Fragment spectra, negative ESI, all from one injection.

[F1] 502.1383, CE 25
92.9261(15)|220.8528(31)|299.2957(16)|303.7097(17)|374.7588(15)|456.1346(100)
Unknown. tR 1170 s.

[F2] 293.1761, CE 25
193.1595(10) C13H21O-|220.1462(22) C14H20O2-•|221.1543(79) C14H21O2-|236.1052(100) C13H16O4-•|249.1864(4) C16H25O2-|293.1773(29) C17H25O4- precursor
Ion formula C17H25O4-; adduct and structure open. Estimated probability 1.00. tR 1173 s.

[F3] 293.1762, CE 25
193.1597(5) C13H21O-|220.1467(21) C14H20O2-•|221.1543(77) C14H21O2-|236.1050(100) C13H16O4-•|236.1284(5)|249.1862(8) C16H25O2-|293.1764(27) C17H25O4- precursor
Ion formula C17H25O4-; adduct and structure open. Estimated probability 1.00. tR 1179 s.

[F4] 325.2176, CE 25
149.0965(9) C10H13O-|163.1120(6) C11H15O-|265.1487(4)|325.2176(100) C22H29O2- precursor
Likely formula C22H30O2 ([M-H]-, ion C22H29O2-). Estimated probability 0.95. tR 1184 s.
Candidates for C22H30O2 [M-H]-, with the chance of each: CC(C)(C)c1cccc(CCc2cccc(C(C)(C)C)c2O)c1O: 7%; CC(C)(C)c1ccc(O)c(CCc2cc(C(C)(C)C)ccc2O)c1: 6%; Cc1cc(Cc2cc(C)cc(C(C)(C)C)c2O)c(O)c(C(C)C)c1: 3%; something else: 84%

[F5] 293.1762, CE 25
193.1590(13) C13H21O-|220.1462(19) C14H20O2-•|221.1543(82) C14H21O2-|236.1050(100) C13H16O4-•|249.1862(6) C16H25O2-|293.1766(31) C17H25O4- precursor
Ion formula C17H25O4-; adduct and structure open. Estimated probability 1.00. tR 1187 s.

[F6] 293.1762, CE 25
193.1593(12) C13H21O-|220.1470(19) C14H20O2-•|221.1542(80) C14H21O2-|221.1757(5)|236.1051(100) C13H16O4-•|249.1869(5) C16H25O2-|293.1765(25) C17H25O4- precursor
Ion formula C17H25O4-; adduct and structure open. Estimated probability 1.00. tR 1193 s.

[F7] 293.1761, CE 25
193.1597(7) C13H21O-|220.1467(19) C14H20O2-•|221.1543(76) C14H21O2-|236.1051(100) C13H16O4-•|249.1877(4)|293.1767(29) C17H25O4- precursor
Ion formula C17H25O4-; adduct and structure open. Estimated probability 1.00. tR 1200 s.

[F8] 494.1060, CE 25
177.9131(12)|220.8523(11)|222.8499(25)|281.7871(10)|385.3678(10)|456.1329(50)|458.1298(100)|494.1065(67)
No confident match or formula. tR 1201 s.

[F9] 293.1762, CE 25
92.9259(4)|193.1591(14) C13H21O-|220.1465(23) C14H20O2-•|221.1543(79) C14H21O2-|236.0817(5)|236.1053(100) C13H16O4-•|249.1855(5) C16H25O2-|293.1773(25) C17H25O4- precursor
Ion formula C17H25O4-; adduct and structure open. Estimated probability 1.00. tR 1208 s.

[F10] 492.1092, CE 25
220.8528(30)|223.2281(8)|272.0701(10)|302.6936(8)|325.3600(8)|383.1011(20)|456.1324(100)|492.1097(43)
No confident match or formula. tR 1208 s.

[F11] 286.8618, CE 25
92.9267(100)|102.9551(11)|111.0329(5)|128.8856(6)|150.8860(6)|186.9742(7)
Unknown. tR 1215 s.

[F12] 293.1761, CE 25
193.1596(7) C13H21O-|220.1468(17) C14H20O2-•|221.1544(75) C14H21O2-|236.1051(100) C13H16O4-•|249.1859(5) C16H25O2-|293.1767(29) C17H25O4- precursor
Ion formula C17H25O4-; adduct and structure open. Estimated probability 1.00. tR 1215 s.

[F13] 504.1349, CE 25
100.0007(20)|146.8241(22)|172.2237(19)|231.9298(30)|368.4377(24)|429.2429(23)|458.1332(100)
No annotation. tR 1218 s.

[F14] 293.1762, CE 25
193.1594(11) C13H21O-|220.1467(22) C14H20O2-•|221.1543(64) C14H21O2-|236.1053(100) C13H16O4-•|249.1857(6) C16H25O2-|293.1763(27) C17H25O4- precursor
Ion formula C17H25O4-; adduct and structure open. Estimated probability 1.00. tR 1223 s.

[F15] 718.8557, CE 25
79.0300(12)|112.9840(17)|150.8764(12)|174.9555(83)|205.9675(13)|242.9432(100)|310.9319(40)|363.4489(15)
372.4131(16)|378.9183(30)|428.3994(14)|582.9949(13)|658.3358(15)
Not annotated. tR 1242 s.

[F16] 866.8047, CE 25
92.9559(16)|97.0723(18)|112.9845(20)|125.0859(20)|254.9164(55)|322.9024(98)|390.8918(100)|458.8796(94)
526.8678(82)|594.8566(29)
No annotation. tR 1245 s.

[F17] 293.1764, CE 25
220.1484(27)|221.1540(90) C14H21O2-|235.8699(24)|236.1060(100) C13H16O4-•
Likely formula C17H26O4 ([M-H]-, ion C17H25O4-). Estimated probability 0.98. tR 1248 s.
Candidates for C17H26O4 [M-H]-, with the chance of each: CC(C)(C)C1=CC(O)(CCC(=O)O)C=C(C(C)(C)C)C1=O: 36%; CCOC(=O)C1=CC(O)(C(C)(C)C)C(=O)C(C(C)(C)C)=C1: 4%; (3,5-ditert-butyl-4-hydroxyphenyl) 3-hydroxypropanoate, CC(C)(C)c1cc(OC(=O)CCO)cc(C(C)(C)C)c1O: 4%; something else: 56%

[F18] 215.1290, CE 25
78.9166(7)|153.1281(9) C10H17O-|183.7968(9)|197.1178(24) C11H17O3-|215.1285(100) C11H19O4- precursor
Likely formula C11H20O4 ([M-H]-, ion C11H19O4-). Estimated probability 0.98. tR 1256 s.
Candidates for C11H20O4 [M-H]-, with the chance of each: Undecanedioic acid, O=C(O)CCCCCCCCCC(=O)O: 44%; something else: 56%

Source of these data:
Sample origin: Homo sapiens
Instrument: Thermo Q Exactive Orbitrap
Study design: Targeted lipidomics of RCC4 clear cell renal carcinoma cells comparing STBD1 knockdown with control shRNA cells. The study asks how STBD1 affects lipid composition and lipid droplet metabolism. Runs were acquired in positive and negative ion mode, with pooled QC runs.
Material: renal cancer cells
Extract: methanol-chloroform lipid extraction
Genotype: STBD1 knockdown (shSTBD1)
Method: negative ion mode
Medium: DMEM with 10% fetal bovine serum
Strain: RCC4
Project: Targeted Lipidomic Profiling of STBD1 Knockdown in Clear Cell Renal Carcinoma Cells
